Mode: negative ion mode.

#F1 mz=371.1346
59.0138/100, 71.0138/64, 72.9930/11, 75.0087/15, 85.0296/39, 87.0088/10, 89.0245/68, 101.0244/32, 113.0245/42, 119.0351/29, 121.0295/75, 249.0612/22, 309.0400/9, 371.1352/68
Ion C17H23O9-, likely [M-H]- of C17H24O9; structure open. Confidence 0.97. Energy setting: 27.5.
Fragment ions: 59.0138: C2H3O2- | 71.0138: C3H3O2- | 72.9930: C2HO3- | 75.0087: C2H3O3- | 85.0296: C4H5O2- | 87.0088: C3H3O3- | 89.0245: C3H5O3- | 101.0244: C4H5O3- | 113.0245: C5H5O3- | 119.0351: C4H7O4- | 121.0295: C7H5O2- | 371.1352: C17H23O9- (precursor)

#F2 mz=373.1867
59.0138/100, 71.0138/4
Ion C18H29O8-, likely [M-H]- of C18H30O8; structure open. Confidence 0.96. Energy setting: 27.5.
Fragment ions: 59.0138: C2H3O2- | 71.0138: C3H3O2-

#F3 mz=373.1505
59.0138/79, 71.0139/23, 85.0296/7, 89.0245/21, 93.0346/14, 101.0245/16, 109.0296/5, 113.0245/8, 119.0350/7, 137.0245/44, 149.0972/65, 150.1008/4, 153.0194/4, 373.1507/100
Ion C17H25O9-, likely [M-H]- of C17H26O9; structure open. Confidence 0.99. Energy setting: 27.5.
Fragment ions: 59.0138: C2H3O2- | 71.0139: C3H3O2- | 85.0296: C4H5O2- | 89.0245: C3H5O3- | 93.0346: C6H5O- | 101.0245: C4H5O3- | 109.0296: C6H5O2- | 113.0245: C5H5O3- | 119.0350: C4H7O4- | 137.0245: C7H5O3- | 149.0972: C10H13O- | 153.0194: C7H5O4- | 373.1507: C17H25O9- (precursor)
Possible structures for C17H26O9 [M-H]- (probability): CC=C1C(OC2OC(CO)C(O)C(O)C2O)OC=C(C(=O)O)C1C(C)C, p=0.18 | none of these, p=0.82

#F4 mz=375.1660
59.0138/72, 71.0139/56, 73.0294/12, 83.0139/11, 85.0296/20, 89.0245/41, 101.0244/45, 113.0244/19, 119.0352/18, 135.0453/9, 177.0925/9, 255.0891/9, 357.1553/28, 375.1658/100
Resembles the [M-H]- spectrum of a known compound (CC1=C(COC2OC(CO)C(O)C(O)C2O)C(C(CO)C(=O)O)CC1, m/z 361.1504); the precursor differs by +CH2. Formula C17H28O9, [M-H]-. Most simply one more CH2 (methylated form or homolog), position undetermined. Treat the relationship as a lead only. Energy setting: 27.5.
Fragment ions: 59.0138: C2H3O2- | 71.0139: C3H3O2- | 73.0294: C3H5O2- | 83.0139: C4H3O2- | 85.0296: C4H5O2- | 89.0245: C3H5O3- | 101.0244: C4H5O3- | 113.0244: C5H5O3- | 119.0352: C4H7O4- | 177.0925: C11H13O2- | 357.1553: C17H25O8- | 375.1658: C17H27O9- (precursor)

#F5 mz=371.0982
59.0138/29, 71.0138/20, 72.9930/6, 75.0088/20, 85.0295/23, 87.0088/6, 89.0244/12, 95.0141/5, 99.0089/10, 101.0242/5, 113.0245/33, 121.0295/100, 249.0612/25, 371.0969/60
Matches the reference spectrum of 6-(3-benzoyloxy-2-hydroxypropoxy)-3,4,5-trihydroxyoxane-2-carboxylic acid. Formula C16H20O10, ion [M-H]-, structure O=C(OCC(O)COC1OC(C(=O)O)C(O)C(O)C1O)c1ccccc1. No standard was run, so an isomer is possible. Energy setting: 27.5.
Fragment ions: 59.0138: C2H3O2- | 71.0138: C3H3O2- | 72.9930: C2HO3- | 75.0088: C2H3O3- | 85.0295: C4H5O2- | 87.0088: C3H3O3- | 89.0244: C3H5O3- | 95.0141: C5H3O2- | 99.0089: C4H3O3- | 113.0245: C5H5O3- | 121.0295: C7H5O2- | 249.0612: C9H13O8- | 371.0969: C16H19O10- (precursor)

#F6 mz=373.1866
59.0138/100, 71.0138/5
Ion C18H29O8-, likely [M-H]- of C18H30O8; structure open. Confidence 0.96. Energy setting: 27.5.
Fragment ions: 59.0138: C2H3O2- | 71.0138: C3H3O2-

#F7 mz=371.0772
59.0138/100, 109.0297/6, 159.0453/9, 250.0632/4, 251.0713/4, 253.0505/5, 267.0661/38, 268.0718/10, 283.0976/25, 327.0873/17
Ion C19H15O8-, likely [M-H]- of C19H16O8; structure open. Confidence 0.99. Energy setting: 27.5.
Fragment ions: 59.0138: C2H3O2- | 109.0297: C6H5O2- | 159.0453: C10H7O2- | 251.0713: C16H11O3- | 253.0505: C15H9O4- | 267.0661: C16H11O4- | 283.0976: C17H15O4- | 327.0873: C18H15O6-

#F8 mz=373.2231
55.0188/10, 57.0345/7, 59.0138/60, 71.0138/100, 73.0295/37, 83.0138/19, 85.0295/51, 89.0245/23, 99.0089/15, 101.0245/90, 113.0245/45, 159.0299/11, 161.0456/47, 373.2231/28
Ion C19H33O7-, likely [M-H]- of C19H34O7; structure open. Confidence 0.99. Energy setting: 27.5.
Fragment ions: 55.0188: C3H3O- | 57.0345: C3H5O- | 59.0138: C2H3O2- | 71.0138: C3H3O2- | 73.0295: C3H5O2- | 83.0138: C4H3O2- | 85.0295: C4H5O2- | 89.0245: C3H5O3- | 99.0089: C4H3O3- | 101.0245: C4H5O3- | 113.0245: C5H5O3- | 159.0299: C6H7O5- | 161.0456: C6H9O5- | 373.2231: C19H33O7- (precursor)

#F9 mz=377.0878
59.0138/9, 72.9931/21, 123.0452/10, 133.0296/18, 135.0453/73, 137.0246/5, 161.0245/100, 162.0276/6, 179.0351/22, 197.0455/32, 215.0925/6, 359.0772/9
Ion formula C18H17O9-; adduct and structure open. Confidence 0.99. Energy setting: 27.5.
Fragment ions: 59.0138: C2H3O2- | 72.9931: C2HO3- | 123.0452: C7H7O2- | 133.0296: C8H5O2- | 135.0453: C8H7O2- | 137.0246: C7H5O3- | 161.0245: C9H5O3- | 179.0351: C9H7O4- | 197.0455: C9H9O5- | 359.0772: C18H15O8-

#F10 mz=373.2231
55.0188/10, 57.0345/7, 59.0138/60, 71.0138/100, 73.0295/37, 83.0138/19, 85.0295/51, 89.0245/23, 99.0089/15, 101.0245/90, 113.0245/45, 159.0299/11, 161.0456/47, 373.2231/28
Ion C19H33O7-, likely [M-H]- of C19H34O7; structure open. Likely class: Prenol lipids. Confidence 0.99. Energy setting: 27.5.
Fragment ions: 55.0188: C3H3O- | 57.0345: C3H5O- | 59.0138: C2H3O2- | 71.0138: C3H3O2- | 73.0295: C3H5O2- | 83.0138: C4H3O2- | 85.0295: C4H5O2- | 89.0245: C3H5O3- | 99.0089: C4H3O3- | 101.0245: C4H5O3- | 113.0245: C5H5O3- | 159.0299: C6H7O5- | 161.0456: C6H9O5- | 373.2231: C19H33O7- (precursor)

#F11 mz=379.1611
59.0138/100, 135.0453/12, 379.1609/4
Ion formula probably C16H27O10-. Confidence 0.83. Energy setting: 27.5.
Fragment ions: 59.0138: C2H3O2- | 135.0453: C8H7O2- | 379.1609: C16H27O10- (precursor)

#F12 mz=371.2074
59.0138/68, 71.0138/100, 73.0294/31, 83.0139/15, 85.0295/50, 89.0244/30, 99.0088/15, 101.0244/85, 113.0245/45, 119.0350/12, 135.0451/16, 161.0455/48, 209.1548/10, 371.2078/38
Ion C19H31O7-, likely [M-H]- of C19H32O7; structure open. Confidence 0.99. Energy setting: 27.5.
Fragment ions: 59.0138: C2H3O2- | 71.0138: C3H3O2- | 73.0294: C3H5O2- | 83.0139: C4H3O2- | 85.0295: C4H5O2- | 89.0244: C3H5O3- | 99.0088: C4H3O3- | 101.0244: C4H5O3- | 113.0245: C5H5O3- | 119.0350: C4H7O4- | 135.0451: C8H7O2- | 161.0455: C6H9O5- | 209.1548: C13H21O2- | 371.2078: C19H31O7- (precursor)

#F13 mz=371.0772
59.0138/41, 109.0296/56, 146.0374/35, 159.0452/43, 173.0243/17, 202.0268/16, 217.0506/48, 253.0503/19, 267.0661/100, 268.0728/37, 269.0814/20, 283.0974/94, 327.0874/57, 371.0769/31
Ion C19H15O8-, likely [M-H]- of C19H16O8; structure open. Confidence 0.97. Energy setting: 27.5.
Fragment ions: 59.0138: C2H3O2- | 109.0296: C6H5O2- | 146.0374: C9H6O2-• | 159.0452: C10H7O2- | 202.0268: C11H6O4-• | 217.0506: C12H9O4- | 253.0503: C15H9O4- | 267.0661: C16H11O4- | 283.0974: C17H15O4- | 327.0874: C18H15O6- | 371.0769: C19H15O8- (precursor)

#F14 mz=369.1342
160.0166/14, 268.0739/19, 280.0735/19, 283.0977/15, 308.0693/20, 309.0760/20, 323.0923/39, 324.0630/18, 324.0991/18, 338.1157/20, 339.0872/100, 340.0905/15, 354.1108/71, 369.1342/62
Ion C21H21O6-, likely [M-H]- of C21H22O6; structure open. Confidence 0.99. Energy setting: 27.5.
Fragment ions: 268.0739: C16H12O4-• | 283.0977: C17H15O4- | 308.0693: C18H12O5-• | 323.0923: C19H15O5- | 339.0872: C19H15O6- | 354.1108: C20H18O6-• | 369.1342: C21H21O6- (precursor)

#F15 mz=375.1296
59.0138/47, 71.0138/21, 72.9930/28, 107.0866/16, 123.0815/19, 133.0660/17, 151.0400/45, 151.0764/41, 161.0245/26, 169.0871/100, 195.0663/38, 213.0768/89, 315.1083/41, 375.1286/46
Ion formula C16H23O10-; adduct and structure open. Confidence 1.00. Energy setting: 27.5.
Fragment ions: 59.0138: C2H3O2- | 71.0138: C3H3O2- | 72.9930: C2HO3- | 107.0866: C8H11- | 123.0815: C8H11O- | 133.0660: C9H9O- | 151.0400: C8H7O3- | 151.0764: C9H11O2- | 161.0245: C9H5O3- | 169.0871: C9H13O3- | 195.0663: C10H11O4- | 213.0768: C10H13O5- | 375.1286: C16H23O10- (precursor)

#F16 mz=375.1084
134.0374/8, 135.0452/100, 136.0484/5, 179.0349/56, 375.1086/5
Ion C19H19O8-, likely [M-H]- of C19H20O8; structure open. Confidence 0.99. Energy setting: 27.5.
Fragment ions: 135.0452: C8H7O2- | 179.0349: C9H7O4- | 375.1086: C19H19O8- (precursor)

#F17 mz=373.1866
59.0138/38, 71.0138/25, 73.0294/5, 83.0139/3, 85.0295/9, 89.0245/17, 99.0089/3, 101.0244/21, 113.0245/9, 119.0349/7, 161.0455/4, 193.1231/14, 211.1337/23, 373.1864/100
[M-H]- of 2-[2-[(Z)-pent-2-enyl]-3-[3,4,5-trihydroxy-6-(hydroxymethyl)oxan-2-yl]oxycyclopentyl]acetic acid (C18H30O8); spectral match. C1(O)C(O)C(CO)OC(OC2CCC(CC(=O)O)C2CC=CCC)C1O Stereochemistry is not determined. Energy setting: 27.5.
Fragment ions: 59.0138: C2H3O2- | 71.0138: C3H3O2- | 73.0294: C3H5O2- | 83.0139: C4H3O2- | 85.0295: C4H5O2- | 89.0245: C3H5O3- | 101.0244: C4H5O3- | 113.0245: C5H5O3- | 119.0349: C4H7O4- | 193.1231: C12H17O2- | 211.1337: C12H19O3- | 373.1864: C18H29O8- (precursor)

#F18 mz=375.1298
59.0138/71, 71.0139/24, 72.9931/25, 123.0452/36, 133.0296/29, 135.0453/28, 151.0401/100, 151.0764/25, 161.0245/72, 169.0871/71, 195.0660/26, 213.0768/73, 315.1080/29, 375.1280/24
Ion formula C16H23O10-; adduct and structure open. Confidence 1.00. Energy setting: 27.5.
Fragment ions: 59.0138: C2H3O2- | 71.0139: C3H3O2- | 72.9931: C2HO3- | 123.0452: C7H7O2- | 133.0296: C8H5O2- | 135.0453: C8H7O2- | 151.0401: C8H7O3- | 151.0764: C9H11O2- | 161.0245: C9H5O3- | 169.0871: C9H13O3- | 195.0660: C10H11O4- | 213.0768: C10H13O5- | 375.1280: C16H23O10- (precursor)

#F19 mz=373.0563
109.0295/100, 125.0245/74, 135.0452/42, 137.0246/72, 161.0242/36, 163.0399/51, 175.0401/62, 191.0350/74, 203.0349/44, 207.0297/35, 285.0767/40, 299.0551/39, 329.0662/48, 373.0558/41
Ion C18H13O9-, likely [M-H]- of C18H14O9; structure open. Confidence 0.98. Energy setting: 27.5.
Fragment ions: 109.0295: C6H5O2- | 125.0245: C6H5O3- | 135.0452: C8H7O2- | 137.0246: C7H5O3- | 161.0242: C9H5O3- | 163.0399: C9H7O3- | 175.0401: C10H7O3- | 191.0350: C10H7O4- | 203.0349: C11H7O4- | 207.0297: C10H7O5- | 285.0767: C16H13O5- | 373.0558: C18H13O9- (precursor)

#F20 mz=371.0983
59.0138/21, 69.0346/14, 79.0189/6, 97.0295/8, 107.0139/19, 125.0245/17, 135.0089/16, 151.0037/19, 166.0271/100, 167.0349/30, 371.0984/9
Ion C16H19O10-, likely [M-H]- of C16H20O10; structure open. Confidence 0.99. Energy setting: 27.5.
Fragment ions: 59.0138: C2H3O2- | 69.0346: C4H5O- | 79.0189: C5H3O- | 97.0295: C5H5O2- | 125.0245: C6H5O3- | 166.0271: C8H6O4-• | 167.0349: C8H7O4- | 371.0984: C16H19O10- (precursor)
Possible structures for C16H20O10 [M-H]- (probability): COC(=O)c1cc(OC2OC(COC(C)=O)C(O)C(O)C2O)ccc1O (in silico), p=0.13 | COC(=O)c1cc(O)ccc1OC1OC(COC(C)=O)C(O)C(O)C1O (in silico), p=0.04 | none of these, p=0.83

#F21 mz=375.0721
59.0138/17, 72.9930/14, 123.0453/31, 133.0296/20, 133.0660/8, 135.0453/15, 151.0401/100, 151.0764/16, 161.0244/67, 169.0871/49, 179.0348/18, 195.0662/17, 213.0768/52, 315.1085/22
Ion C18H15O9-, likely [M-H]- of C18H16O9; structure open. Confidence 0.94. Energy setting: 27.5.
Fragment ions: 59.0138: C2H3O2- | 72.9930: C2HO3- | 123.0453: C7H7O2- | 133.0296: C8H5O2- | 133.0660: C9H9O- | 135.0453: C8H7O2- | 151.0401: C8H7O3- | 161.0244: C9H5O3- | 179.0348: C9H7O4- | 195.0662: C10H11O4-
Possible structures for C18H16O9 [M-H]- (probability): O=C(C=Cc1ccc(O)c(O)c1)OC(C(=O)O)C(O)c1ccc(O)c(O)c1 (in silico), p=0.15 | none of these, p=0.85

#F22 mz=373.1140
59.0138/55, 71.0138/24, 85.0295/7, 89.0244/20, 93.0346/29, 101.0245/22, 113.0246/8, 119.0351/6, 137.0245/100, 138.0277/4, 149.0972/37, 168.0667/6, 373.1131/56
Ion C16H21O10-, likely [M-H]- of C16H22O10; structure open. Confidence 0.99. Energy setting: 27.5.
Fragment ions: 59.0138: C2H3O2- | 71.0138: C3H3O2- | 85.0295: C4H5O2- | 89.0244: C3H5O3- | 93.0346: C6H5O- | 101.0245: C4H5O3- | 113.0246: C5H5O3- | 119.0351: C4H7O4- | 137.0245: C7H5O3- | 149.0972: C10H13O- | 373.1131: C16H21O10- (precursor)

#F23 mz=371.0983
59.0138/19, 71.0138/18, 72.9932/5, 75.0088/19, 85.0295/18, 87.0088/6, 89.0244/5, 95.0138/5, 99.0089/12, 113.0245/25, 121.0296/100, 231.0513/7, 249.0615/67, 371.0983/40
Neutral formula C16H20O10 ([M-H]-); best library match 6-(3-benzoyloxy-2-hydroxypropoxy)-3,4,5-trihydroxyoxane-2-carboxylic acid, SMILES O=C(OCC(O)COC1OC(C(=O)O)C(O)C(O)C1O)c1ccccc1. A positional isomer or stereoisomer could give the same spectrum. Energy setting: 27.5.
Fragment ions: 59.0138: C2H3O2- | 71.0138: C3H3O2- | 72.9932: C2HO3- | 75.0088: C2H3O3- | 85.0295: C4H5O2- | 87.0088: C3H3O3- | 89.0244: C3H5O3- | 95.0138: C5H3O2- | 99.0089: C4H3O3- | 113.0245: C5H5O3- | 121.0296: C7H5O2- | 231.0513: C9H11O7- | 249.0615: C9H13O8- | 371.0983: C16H19O10- (precursor)

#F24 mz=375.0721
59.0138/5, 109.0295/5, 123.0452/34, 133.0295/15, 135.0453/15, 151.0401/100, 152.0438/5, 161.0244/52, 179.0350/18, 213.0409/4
Ion C18H15O9-, likely [M-H]- of C18H16O9; structure open. Confidence 1.00. Energy setting: 27.5.
Fragment ions: 59.0138: C2H3O2- | 109.0295: C6H5O2- | 123.0452: C7H7O2- | 133.0295: C8H5O2- | 135.0453: C8H7O2- | 151.0401: C8H7O3- | 161.0244: C9H5O3- | 179.0350: C9H7O4- | 213.0409: C9H9O6-
Possible structures for C18H16O9 [M-H]- (probability): O=C(C=Cc1ccc(O)c(O)c1)OC(C(=O)O)C(O)c1ccc(O)c(O)c1 (in silico), p=0.15 | none of these, p=0.85

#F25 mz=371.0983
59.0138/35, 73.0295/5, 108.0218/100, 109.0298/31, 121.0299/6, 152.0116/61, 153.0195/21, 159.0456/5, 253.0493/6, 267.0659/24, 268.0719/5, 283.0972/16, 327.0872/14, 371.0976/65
Ion C16H19O10-, likely [M-H]- of C16H20O10; structure open. Confidence 0.98. Energy setting: 27.5.
Fragment ions: 59.0138: C2H3O2- | 73.0295: C3H5O2- | 108.0218: C6H4O2-• | 109.0298: C6H5O2- | 121.0299: C7H5O2- | 152.0116: C7H4O4-• | 153.0195: C7H5O4- | 159.0456: C10H7O2- | 371.0976: C16H19O10- (precursor)

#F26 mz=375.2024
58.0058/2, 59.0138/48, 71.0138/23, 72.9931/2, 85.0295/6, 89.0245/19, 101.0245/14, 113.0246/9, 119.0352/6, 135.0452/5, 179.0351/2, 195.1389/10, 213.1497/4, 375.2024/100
Ion C18H31O8-, likely [M-H]- of C18H32O8; structure open. Confidence 0.99. Energy setting: 27.5.
Fragment ions: 59.0138: C2H3O2- | 71.0138: C3H3O2- | 72.9931: C2HO3- | 85.0295: C4H5O2- | 89.0245: C3H5O3- | 101.0245: C4H5O3- | 113.0246: C5H5O3- | 119.0352: C4H7O4- | 135.0452: C8H7O2- | 179.0351: C9H7O4- | 195.1389: C12H19O2- | 213.1497: C12H21O3- | 375.2024: C18H31O8- (precursor)
Possible structures for C18H32O8 [M-H]- (probability): O=C(O)CCCCCCCC=CCCOC1OC(CO)C(O)C(O)C1O, p=0.25 | none of these, p=0.75

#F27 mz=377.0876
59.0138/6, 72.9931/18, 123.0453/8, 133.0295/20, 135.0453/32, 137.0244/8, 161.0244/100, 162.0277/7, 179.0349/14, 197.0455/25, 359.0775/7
Ion C18H17O9-, likely [M-H]- of C18H18O9; structure open. Confidence 0.87. Energy setting: 27.5.
Fragment ions: 59.0138: C2H3O2- | 72.9931: C2HO3- | 123.0453: C7H7O2- | 133.0295: C8H5O2- | 135.0453: C8H7O2- | 137.0244: C7H5O3- | 161.0244: C9H5O3- | 179.0349: C9H7O4- | 197.0455: C9H9O5- | 359.0775: C18H15O8-

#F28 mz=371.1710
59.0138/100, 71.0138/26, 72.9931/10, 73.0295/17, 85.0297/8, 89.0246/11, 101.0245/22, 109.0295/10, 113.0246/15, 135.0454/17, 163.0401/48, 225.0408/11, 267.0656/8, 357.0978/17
Ion formula C18H27O8-; adduct and structure open. Confidence 0.99. Energy setting: 27.5.
Fragment ions: 59.0138: C2H3O2- | 71.0138: C3H3O2- | 72.9931: C2HO3- | 73.0295: C3H5O2- | 85.0297: C4H5O2- | 89.0246: C3H5O3- | 101.0245: C4H5O3- | 109.0295: C6H5O2- | 113.0246: C5H5O3- | 135.0454: C8H7O2- | 163.0401: C9H7O3- | 225.0408: C10H9O6-

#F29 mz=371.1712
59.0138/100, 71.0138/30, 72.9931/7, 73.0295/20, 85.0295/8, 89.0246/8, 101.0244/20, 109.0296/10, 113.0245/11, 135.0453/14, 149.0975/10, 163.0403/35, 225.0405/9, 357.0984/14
Ion formula C18H27O8-; adduct and structure open. Confidence 0.99. Energy setting: 27.5.
Fragment ions: 59.0138: C2H3O2- | 71.0138: C3H3O2- | 72.9931: C2HO3- | 73.0295: C3H5O2- | 85.0295: C4H5O2- | 89.0246: C3H5O3- | 101.0244: C4H5O3- | 109.0296: C6H5O2- | 113.0245: C5H5O3- | 135.0453: C8H7O2- | 149.0975: C10H13O- | 163.0403: C9H7O3- | 225.0405: C10H9O6-

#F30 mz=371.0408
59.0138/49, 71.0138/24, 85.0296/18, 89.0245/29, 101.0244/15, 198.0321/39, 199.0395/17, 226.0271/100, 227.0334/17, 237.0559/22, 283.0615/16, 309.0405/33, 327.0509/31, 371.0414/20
Ion C18H11O9-, likely [M-H]- of C18H12O9; structure open. Confidence 0.97. Energy setting: 27.5.
Fragment ions: 59.0138: C2H3O2- | 71.0138: C3H3O2- | 237.0559: C15H9O3- | 283.0615: C16H11O5- | 309.0405: C17H9O6- | 327.0509: C17H11O7- | 371.0414: C18H11O9- (precursor)
Possible structures for C18H12O9 [M-H]- (probability): Norstictic Acid, Cc1cc(O)c(C=O)c2c1C(=O)Oc1c(C)c(O)c3c(c1O2)C(O)OC3=O, p=0.22 | Cc1cc(O)c(C=O)c2c1C(=O)Oc1c(CO)c(O)c3c(c1O2)COC3=O (in silico), p=0.03 | none of these, p=0.75

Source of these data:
Species named by the depositors: Perilla frutescens
Instrument: Q Exactive
Title: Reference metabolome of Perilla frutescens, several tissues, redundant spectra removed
